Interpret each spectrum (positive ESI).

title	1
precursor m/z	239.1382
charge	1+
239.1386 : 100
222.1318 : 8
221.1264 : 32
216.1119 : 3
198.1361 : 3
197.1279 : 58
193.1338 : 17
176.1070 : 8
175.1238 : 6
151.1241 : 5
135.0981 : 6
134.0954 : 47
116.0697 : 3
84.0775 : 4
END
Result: Ion C12H19N2O3+, likely [M+H]+ of C12H18N2O3; structure open. Class: Carboxylic acids and derivatives. Retention 2.3 min.
Chance of each structure for C12H18N2O3 [M+H]+: CC(=O)NC(CCCCn1cccc1)C(=O)O (in silico) (13%) | CC(=O)c1cccn1CCCCC(N)C(=O)O (in silico) (6%) | none of these (81%)
Annotated peaks: 116.0697 C5H10NO2+ | 134.0954 C9H12N+ | 176.1070 C11H14NO+ | 193.1338 C11H17N2O+ | 197.1279 C10H17N2O2+ | 221.1264 C12H17N2O2+ | 239.1386 C12H19N2O3+ precursor

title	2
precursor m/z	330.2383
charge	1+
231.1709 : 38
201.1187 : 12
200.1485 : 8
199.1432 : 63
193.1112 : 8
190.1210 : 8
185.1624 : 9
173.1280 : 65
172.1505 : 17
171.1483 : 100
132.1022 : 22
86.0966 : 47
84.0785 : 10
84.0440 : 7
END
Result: Ion C16H32N3O4+, likely [M+H]+ of C16H31N3O4; structure open. Retention 2.4 min.
Chance of each structure for C16H31N3O4 [M+H]+: Val-Val-Ile, CCC(C)C(NC(=O)C(NC(=O)C(N)C(C)C)C(C)C)C(=O)O (16%) | Val-Val-Leu, CC(C)CC(NC(=O)C(NC(=O)C(N)C(C)C)C(C)C)C(=O)O (12%) | none of these (72%)
Annotated peaks: 84.0440 C4H6NO+ | 86.0966 C5H12N+ | 132.1022 C6H14NO2+ | 171.1483 C9H19N2O+ | 173.1280 C8H17N2O2+ | 199.1432 C10H19N2O2+ | 231.1709 C11H23N2O3+

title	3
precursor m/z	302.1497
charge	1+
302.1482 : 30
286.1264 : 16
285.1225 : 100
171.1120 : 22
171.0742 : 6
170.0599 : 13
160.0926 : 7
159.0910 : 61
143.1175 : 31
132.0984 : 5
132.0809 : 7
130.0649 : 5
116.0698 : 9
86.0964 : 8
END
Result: [M+H]+ of C16H19N3O3. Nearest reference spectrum trp-pro, O=C(O)C1CCCN1C(=O)C(N)Cc1c[nH]c2ccccc12; the fit is partial, so an isomer is as likely. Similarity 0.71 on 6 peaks. Retention 2.4 min.
Annotated peaks: 132.0809 C9H10N+ | 159.0910 C10H11N2+ | 170.0599 C11H8NO+ | 285.1225 C16H17N2O3+ | 302.1482 C16H20N3O3+ precursor

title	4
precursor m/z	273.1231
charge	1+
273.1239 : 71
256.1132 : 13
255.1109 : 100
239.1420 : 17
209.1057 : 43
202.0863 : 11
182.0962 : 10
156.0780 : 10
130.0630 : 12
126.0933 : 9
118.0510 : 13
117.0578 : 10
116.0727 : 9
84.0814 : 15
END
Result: Ion C15H17N2O3+, likely [M+H]+ of C15H16N2O3; structure open. Retention 2.4 min.
Chance of each structure for C15H16N2O3 [M+H]+: 2-morpholin-4-yl-5-pyrrol-1-ylbenzoic acid, O=C(O)c1cc(-n2cccc2)ccc1N1CCOCC1 (14%) | none of these (86%)
Annotated peaks: 84.0814 C5H10N+ | 118.0510 C7H6N2+• | 182.0962 C13H12N+ | 202.0863 C12H12NO2+ | 209.1057 C14H13N2+ | 255.1109 C15H15N2O2+ | 273.1239 C15H17N2O3+ precursor

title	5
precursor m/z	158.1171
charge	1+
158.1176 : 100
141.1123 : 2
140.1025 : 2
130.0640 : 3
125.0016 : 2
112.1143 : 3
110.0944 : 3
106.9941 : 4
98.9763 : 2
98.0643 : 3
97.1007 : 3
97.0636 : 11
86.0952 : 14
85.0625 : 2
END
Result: Composition C8H16NO2+; not identified further. Retention 2.1 min.
Annotated peaks: 86.0952 C5H12N+ | 97.0636 C6H9O+ | 97.1007 C7H13+ | 158.1176 C8H16NO2+ precursor

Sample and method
Source: Homo sapiens
Instrument: maXis
Method: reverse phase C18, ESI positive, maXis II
Clinical group: healthy
Material: feces
Extract: methanol-water (1:1)
Data set: twin study
